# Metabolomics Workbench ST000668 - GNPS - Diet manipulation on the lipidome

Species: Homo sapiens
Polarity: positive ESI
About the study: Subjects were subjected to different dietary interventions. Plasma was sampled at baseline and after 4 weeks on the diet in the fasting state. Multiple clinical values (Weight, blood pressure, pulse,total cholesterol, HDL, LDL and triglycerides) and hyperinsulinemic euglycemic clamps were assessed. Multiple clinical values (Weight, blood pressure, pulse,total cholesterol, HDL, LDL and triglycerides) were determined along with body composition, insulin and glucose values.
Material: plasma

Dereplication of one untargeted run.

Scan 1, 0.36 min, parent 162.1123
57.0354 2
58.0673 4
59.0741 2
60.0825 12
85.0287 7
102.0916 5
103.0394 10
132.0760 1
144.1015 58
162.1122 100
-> Composition C7H16NO3+; not identified further. Estimated probability 1.00.
Peak formulas, by exact mass: 85.0287 = C4H5O2+; 102.0916 = C5H12NO+; 103.0394 = C4H7O3+; 144.1015 = C7H14NO2+; 162.1122 = C7H16NO3+ (precursor)

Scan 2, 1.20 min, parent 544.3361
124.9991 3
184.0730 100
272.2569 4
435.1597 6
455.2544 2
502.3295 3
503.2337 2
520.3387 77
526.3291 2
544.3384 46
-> C28H51NO7P+; most likely C28H50NO7P as [M+H]+. No structure assigned. Likely class: Glycerophospholipids. Estimated probability 0.94.
Peak formulas, by exact mass: 184.0730 = C5H15NO4P+; 544.3384 = C28H51NO7P+ (precursor)

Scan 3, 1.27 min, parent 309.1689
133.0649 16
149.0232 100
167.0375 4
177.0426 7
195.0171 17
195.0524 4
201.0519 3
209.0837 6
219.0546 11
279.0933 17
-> C17H25O5+; most likely C17H24O5 as [M+H]+. No structure assigned. Likely class: Benzene and substituted derivatives. Estimated probability 0.94.
Peak formulas, by exact mass: 133.0649 = C9H9O+; 149.0232 = C8H5O3+

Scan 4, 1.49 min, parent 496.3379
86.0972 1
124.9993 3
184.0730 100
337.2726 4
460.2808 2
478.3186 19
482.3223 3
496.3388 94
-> Composition C24H51NO7P+; not identified further. Estimated probability 0.99.
Peak formulas, by exact mass: 184.0730 = C5H15NO4P+; 337.2726 = C21H37O3+; 496.3388 = C24H51NO7P+ (precursor)

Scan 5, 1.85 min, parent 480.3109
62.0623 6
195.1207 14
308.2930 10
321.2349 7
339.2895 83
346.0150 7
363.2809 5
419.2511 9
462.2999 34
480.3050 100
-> C23H47NO7P+; most likely C23H46NO7P as [M+H]+. No structure assigned. Estimated probability 0.95.
Peak formulas, by exact mass: 308.2930 = C20H38NO+; 339.2895 = C21H39O3+; 480.3050 = C23H47NO7P+ (precursor)

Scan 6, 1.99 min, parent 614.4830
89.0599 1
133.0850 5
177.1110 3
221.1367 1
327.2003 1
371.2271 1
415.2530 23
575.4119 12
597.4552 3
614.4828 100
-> C31H68NO10+; most likely C31H64O10 as [M+NH4]+. No structure assigned. Estimated probability 0.95.
Possible structures for C31H64O10 [M+NH4]+ (probability): CCCCCCCCCCCC(C)OCCOCCOCCOCCOCCOCCOCCOCCOCCO (in silico): 7%; CCCCCCCCCCCCCOCCOCCOCCOCCOCCOCCOCCOCCOCCO: 6%; CCCCCCCC(CCCCC)OCCOCCOCCOCCOCCOCCOCCOCCOCCO: 3%; CC(C)CCCCCCCCCCOCCOCCOCCOCCOCCOCCOCCOCCOCCO: 3%; something else: 81%
Peak formulas, by exact mass: 89.0599 = C4H9O2+; 133.0850 = C6H13O3+; 177.1110 = C8H17O4+; 221.1367 = C10H21O5+; 371.2271 = C16H35O9+; 415.2530 = C18H39O10+; 597.4552 = C31H65O10+; 614.4828 = C31H68NO10+ (precursor)

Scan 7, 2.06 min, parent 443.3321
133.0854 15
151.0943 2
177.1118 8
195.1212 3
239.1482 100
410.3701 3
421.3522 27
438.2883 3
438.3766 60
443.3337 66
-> C23H48NaO6+; most likely C23H48O6 as [M+Na]+. No structure assigned. Another ion of the same compound would help confirm this. Estimated probability 0.90.
Peak formulas, by exact mass: 239.1482 = C10H23O6+; 443.3337 = C23H48NaO6+ (precursor)

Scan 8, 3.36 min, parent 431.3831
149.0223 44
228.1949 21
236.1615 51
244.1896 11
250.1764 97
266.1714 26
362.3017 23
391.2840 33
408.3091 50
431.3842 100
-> No annotation.

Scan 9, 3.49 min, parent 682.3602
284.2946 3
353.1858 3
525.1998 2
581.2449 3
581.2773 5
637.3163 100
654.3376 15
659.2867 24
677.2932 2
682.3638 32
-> Not annotated.

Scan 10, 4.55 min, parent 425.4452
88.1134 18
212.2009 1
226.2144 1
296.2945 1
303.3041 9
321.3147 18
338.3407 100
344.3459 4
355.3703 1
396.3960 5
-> Composition C27H57N2O+; not identified further. Estimated probability 0.97.
Peak formulas, by exact mass: 338.3407 = C22H44NO+

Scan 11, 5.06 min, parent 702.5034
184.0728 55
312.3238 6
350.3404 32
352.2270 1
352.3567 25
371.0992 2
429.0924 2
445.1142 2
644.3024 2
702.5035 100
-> Fragments are those of a phosphatidylcholine. Mass fits PC 30:2, C38H72NO8P, as [M+H]+.
Peak formulas, by exact mass: 184.0728 = C5H15NO4P+; 312.3238 = C20H42NO+; 350.3404 = C23H44NO+; 352.3567 = C23H46NO+; 702.5035 = C38H73NO8P+ (precursor)

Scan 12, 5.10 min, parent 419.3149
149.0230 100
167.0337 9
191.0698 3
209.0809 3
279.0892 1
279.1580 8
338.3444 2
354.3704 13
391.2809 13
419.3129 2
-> C26H43O4+; most likely C26H42O4 as [M+H]+. No structure assigned. Likely class: Benzene and substituted derivatives. Estimated probability 0.94.
Possible structures for C26H42O4 [M+H]+ (probability): Diisononyl phthalate, CC(C)CCCCCCOC(=O)c1ccccc1C(=O)OCCCCCCC(C)C: 30%; Octyl decyl phthalate, CCCCCCCCCCOC(=O)c1ccccc1C(=O)OCCCCCCCC: 8%; Dinonyl phthalate, CCCCCCCCCOC(=O)c1ccccc1C(=O)OCCCCCCCCC: 7%; CC(C)CCCCCCCCCCCCOC(=O)c1ccccc1C(=O)OC(C)C: 4%; 2-O-decan-2-yl 1-O-octyl benzene-1,2-dicarboxylate, CCCCCCCCOC(=O)c1ccccc1C(=O)OC(C)CCCCCCCC: 4%; something else: 47%
Peak formulas, by exact mass: 149.0230 = C8H5O3+; 167.0337 = C8H7O4+; 279.1580 = C16H23O4+; 391.2809 = C24H39O4+; 419.3129 = C26H43O4+ (precursor)

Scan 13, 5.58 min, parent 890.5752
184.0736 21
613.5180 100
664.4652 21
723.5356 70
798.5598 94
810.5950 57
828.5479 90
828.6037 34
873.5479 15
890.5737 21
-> Composition C46H85NO13P+; not identified further. Likely class: Glycerophospholipids. Estimated probability 0.90.
Peak formulas, by exact mass: 184.0736 = C5H15NO4P+; 613.5180 = C40H69O4+; 723.5356 = C42H75O9+; 798.5598 = C44H81NO9P+; 873.5479 = C46H82O13P+; 890.5737 = C46H85NO13P+ (precursor)

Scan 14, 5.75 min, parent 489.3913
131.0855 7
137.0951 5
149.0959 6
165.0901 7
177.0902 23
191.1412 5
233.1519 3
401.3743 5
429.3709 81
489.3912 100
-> Composition C31H53O4+; not identified further. Estimated probability 0.98.
Peak formulas, by exact mass: 131.0855 = C10H11+; 137.0951 = C9H13O+; 149.0959 = C10H13O+; 165.0901 = C10H13O2+; 177.0902 = C11H13O2+; 233.1519 = C15H21O2+; 401.3743 = C28H49O+; 429.3709 = C29H49O2+; 489.3912 = C31H53O4+ (precursor)

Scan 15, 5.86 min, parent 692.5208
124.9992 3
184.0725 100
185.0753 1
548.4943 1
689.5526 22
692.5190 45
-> [M+H]+ of PC 29:0, C37H74NO8P (rule-based lipid annotation).
Peak formulas, by exact mass: 184.0725 = C5H15NO4P+; 692.5190 = C37H75NO8P+ (precursor)

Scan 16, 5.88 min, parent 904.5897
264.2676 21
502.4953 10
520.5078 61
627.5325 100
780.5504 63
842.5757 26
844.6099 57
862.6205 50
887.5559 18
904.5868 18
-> Composition C47H87NO13P+; not identified further. Estimated probability 0.97.
Peak formulas, by exact mass: 264.2676 = C18H34N+; 502.4953 = C34H64NO+; 520.5078 = C34H66NO2+; 627.5325 = C41H71O4+; 780.5504 = C44H79NO8P+; 904.5868 = C47H87NO13P+ (precursor)

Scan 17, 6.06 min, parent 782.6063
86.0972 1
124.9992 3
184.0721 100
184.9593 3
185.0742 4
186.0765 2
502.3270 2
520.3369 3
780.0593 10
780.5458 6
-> Best ion formula, uncertain: C45H85NO7P+. Estimated probability 0.85.
Peak formulas, by exact mass: 184.0721 = C5H15NO4P+

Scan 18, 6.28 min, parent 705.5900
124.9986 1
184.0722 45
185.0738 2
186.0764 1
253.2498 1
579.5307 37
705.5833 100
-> Level 3: SM 34:0;O2 | C39H81N2O6P | [M+H]+.
Peak formulas, by exact mass: 184.0722 = C5H15NO4P+; 705.5833 = C39H82N2O6P+ (precursor)

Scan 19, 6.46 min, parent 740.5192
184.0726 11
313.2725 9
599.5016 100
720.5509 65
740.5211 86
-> Composition C41H75NO8P+; not identified further. Estimated probability 0.94.
Peak formulas, by exact mass: 184.0726 = C5H15NO4P+; 313.2725 = C19H37O3+; 599.5016 = C39H67O4+; 740.5211 = C41H75NO8P+ (precursor)

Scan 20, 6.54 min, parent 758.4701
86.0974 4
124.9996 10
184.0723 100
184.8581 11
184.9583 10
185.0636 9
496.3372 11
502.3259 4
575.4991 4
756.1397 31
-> The ion is best explained as C43H69NO8P+.
Peak formulas, by exact mass: 124.9996 = C2H6O4P+; 184.0723 = C5H15NO4P+; 496.3372 = C24H51NO7P+; 502.3259 = C26H49NO6P+

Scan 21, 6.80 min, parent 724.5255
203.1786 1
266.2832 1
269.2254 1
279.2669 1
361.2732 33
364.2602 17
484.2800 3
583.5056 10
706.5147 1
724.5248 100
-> Composition C41H75NO7P+; not identified further. Likely class: Glycerophospholipids. Estimated probability 1.00.
Peak formulas, by exact mass: 279.2669 = C19H35O+; 361.2732 = C23H37O3+; 484.2800 = C25H43NO6P+; 583.5056 = C39H67O3+; 724.5248 = C41H75NO7P+ (precursor)

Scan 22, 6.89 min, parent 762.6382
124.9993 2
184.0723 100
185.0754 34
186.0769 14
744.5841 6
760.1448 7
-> Lipid: PC O-35:0 (C43H88NO7P, [M+H]+).
Peak formulas, by exact mass: 184.0723 = C5H15NO4P+

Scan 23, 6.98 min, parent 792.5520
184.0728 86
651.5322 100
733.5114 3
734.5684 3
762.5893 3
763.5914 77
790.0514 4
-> Composition C45H79NO8P+; not identified further. Likely class: Glycerophospholipids. Estimated probability 0.90.
Peak formulas, by exact mass: 184.0728 = C5H15NO4P+; 651.5322 = C43H71O4+

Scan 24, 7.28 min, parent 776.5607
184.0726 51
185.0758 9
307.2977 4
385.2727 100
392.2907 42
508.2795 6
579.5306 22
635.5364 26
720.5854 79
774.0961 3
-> Composition C45H79NO7P+; not identified further. Estimated probability 0.98.
Peak formulas, by exact mass: 184.0726 = C5H15NO4P+; 385.2727 = C25H37O3+; 392.2907 = C20H43NO4P+; 508.2795 = C27H43NO6P+; 579.5306 = C37H71O4+

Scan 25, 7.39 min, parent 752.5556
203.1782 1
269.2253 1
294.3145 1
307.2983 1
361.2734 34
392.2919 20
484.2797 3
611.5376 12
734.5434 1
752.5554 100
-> Lipid PE O-38:5 (C43H78NO7P, [M+H]+); chains and positions are not fixed. Estimated probability 0.99.
Peak formulas, by exact mass: 307.2983 = C21H39O+; 361.2734 = C23H37O3+; 484.2797 = C25H43NO6P+; 611.5376 = C41H71O3+; 734.5434 = C43H77NO6P+; 752.5554 = C43H79NO7P+ (precursor)

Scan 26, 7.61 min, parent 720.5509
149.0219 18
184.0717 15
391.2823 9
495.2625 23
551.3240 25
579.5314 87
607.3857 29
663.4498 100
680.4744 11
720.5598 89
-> The ion is best explained as C39H79NO8P+.
Peak formulas, by exact mass: 149.0219 = C8H5O3+; 184.0717 = C5H15NO4P+; 391.2823 = C24H39O4+; 579.5314 = C37H71O4+; 720.5598 = C39H79NO8P+ (precursor)

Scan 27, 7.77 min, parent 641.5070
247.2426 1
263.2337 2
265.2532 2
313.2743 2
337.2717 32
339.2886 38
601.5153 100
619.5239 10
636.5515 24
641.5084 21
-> C39H70NaO5+; most likely C39H70O5 as [M+Na]+. No structure assigned. Estimated probability 0.91.
Peak formulas, by exact mass: 339.2886 = C21H39O3+; 641.5084 = C39H70NaO5+ (precursor)

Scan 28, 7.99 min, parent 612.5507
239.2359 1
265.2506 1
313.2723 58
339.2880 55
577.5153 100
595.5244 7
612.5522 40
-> C37H74NO5+; most likely C37H70O5 as [M+NH4]+. No structure assigned. Estimated probability 0.99.
Peak formulas, by exact mass: 313.2723 = C19H37O3+; 339.2880 = C21H39O3+; 577.5153 = C37H69O4+; 595.5244 = C37H71O5+; 612.5522 = C37H74NO5+ (precursor)

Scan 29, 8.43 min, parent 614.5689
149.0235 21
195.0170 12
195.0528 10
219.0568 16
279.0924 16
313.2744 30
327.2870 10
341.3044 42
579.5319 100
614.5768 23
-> Lipid: DG 34:0 (C37H72O5, [M+NH4]+).
Peak formulas, by exact mass: 313.2744 = C19H37O3+; 327.2870 = C20H39O3+; 341.3044 = C21H41O3+; 579.5319 = C37H71O4+; 614.5768 = C37H76NO5+ (precursor)

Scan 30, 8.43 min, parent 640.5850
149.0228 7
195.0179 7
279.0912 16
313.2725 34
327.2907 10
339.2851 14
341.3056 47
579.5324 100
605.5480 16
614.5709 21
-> Composition C39H78NO5+; not identified further. Likely class: Glycerolipids. Estimated probability 1.00.
Peak formulas, by exact mass: 313.2725 = C19H37O3+; 327.2907 = C23H37N+•; 341.3056 = C21H41O3+; 579.5324 = C37H71O4+; 605.5480 = C39H73O4+; 614.5709 = C37H76NO5+

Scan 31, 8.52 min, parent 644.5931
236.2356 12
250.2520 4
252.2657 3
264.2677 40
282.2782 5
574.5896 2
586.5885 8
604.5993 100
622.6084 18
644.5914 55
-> C40H79NNaO3+; most likely C40H79NO3 as [M+Na]+. No structure assigned. Estimated probability 0.97.
Peak formulas, by exact mass: 250.2520 = C17H32N+; 264.2677 = C18H34N+; 282.2782 = C18H36NO+; 644.5914 = C40H79NNaO3+ (precursor)

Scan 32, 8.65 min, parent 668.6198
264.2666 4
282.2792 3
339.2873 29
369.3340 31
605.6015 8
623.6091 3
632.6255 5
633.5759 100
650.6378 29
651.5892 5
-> Level 3: DG 18:1_20:0 | C41H78O5 | [M+NH4]+.
Peak formulas, by exact mass: 339.2873 = C21H39O3+; 369.3340 = C23H45O3+; 633.5759 = C41H77O4+; 651.5892 = C41H79O5+

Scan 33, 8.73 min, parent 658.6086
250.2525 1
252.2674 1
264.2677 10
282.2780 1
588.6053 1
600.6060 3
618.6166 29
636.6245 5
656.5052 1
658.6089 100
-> C41H81NNaO3+; most likely C41H81NO3 as [M+Na]+. No structure assigned. Likely class: Sphingolipids. Estimated probability 0.97.
Peak formulas, by exact mass: 250.2525 = C17H32N+; 264.2677 = C18H34N+; 282.2780 = C18H36NO+; 658.6089 = C41H81NNaO3+ (precursor)

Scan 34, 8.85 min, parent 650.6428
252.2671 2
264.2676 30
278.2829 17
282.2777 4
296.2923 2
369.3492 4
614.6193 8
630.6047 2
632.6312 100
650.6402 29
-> Level 3: Cer 42:1;O2 | C42H83NO3 | [M+H]+.
Peak formulas, by exact mass: 264.2676 = C18H34N+; 278.2829 = C19H36N+; 614.6193 = C42H80NO+; 632.6312 = C42H82NO2+; 650.6402 = C42H84NO3+ (precursor)

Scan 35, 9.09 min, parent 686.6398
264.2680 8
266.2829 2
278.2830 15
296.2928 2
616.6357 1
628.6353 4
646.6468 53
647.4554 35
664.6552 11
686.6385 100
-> Lipid Cer 43:1;O2 (C43H85NO3, [M+Na]+); chains and positions are not fixed. Another ion of the same compound would help confirm this. Estimated probability 0.91.
Peak formulas, by exact mass: 264.2680 = C18H34N+; 278.2830 = C19H36N+; 296.2928 = C19H38NO+; 686.6385 = C43H85NNaO3+ (precursor)

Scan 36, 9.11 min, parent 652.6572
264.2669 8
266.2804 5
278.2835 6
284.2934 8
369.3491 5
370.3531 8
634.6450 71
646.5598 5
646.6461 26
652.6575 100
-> C42H86NO3+; most likely C42H85NO3 as [M+H]+. No structure assigned. Likely class: Sphingolipids. Estimated probability 0.99.
Peak formulas, by exact mass: 264.2669 = C18H34N+; 278.2835 = C19H36N+; 284.2934 = C18H38NO+; 634.6450 = C42H84NO2+; 652.6575 = C42H86NO3+ (precursor)

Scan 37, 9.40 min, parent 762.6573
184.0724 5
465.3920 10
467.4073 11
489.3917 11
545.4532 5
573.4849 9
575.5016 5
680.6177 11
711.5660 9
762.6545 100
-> Level 4: C47H88NO6+.
Peak formulas, by exact mass: 184.0724 = C9H12O4+•; 465.3920 = C29H53O4+; 467.4073 = C29H55O4+; 489.3917 = C31H53O4+; 545.4532 = C35H61O4+; 573.4849 = C37H65O4+; 575.5016 = C37H67O4+; 680.6177 = C42H82NO5+; 762.6545 = C47H88NO6+ (precursor)

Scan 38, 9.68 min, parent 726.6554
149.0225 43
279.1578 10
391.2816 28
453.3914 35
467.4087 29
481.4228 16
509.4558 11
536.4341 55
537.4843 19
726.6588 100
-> Lipid: TG 41:0 (C44H84O6, [M+NH4]+). Sum composition; the individual chains are not resolved.
Peak formulas, by exact mass: 149.0225 = C8H5O3+; 279.1578 = C16H23O4+; 391.2816 = C24H39O4+; 453.3914 = C28H53O4+; 467.4087 = C29H55O4+; 481.4228 = C30H57O4+; 509.4558 = C32H61O4+; 537.4843 = C34H65O4+; 726.6588 = C44H88NO6+ (precursor)
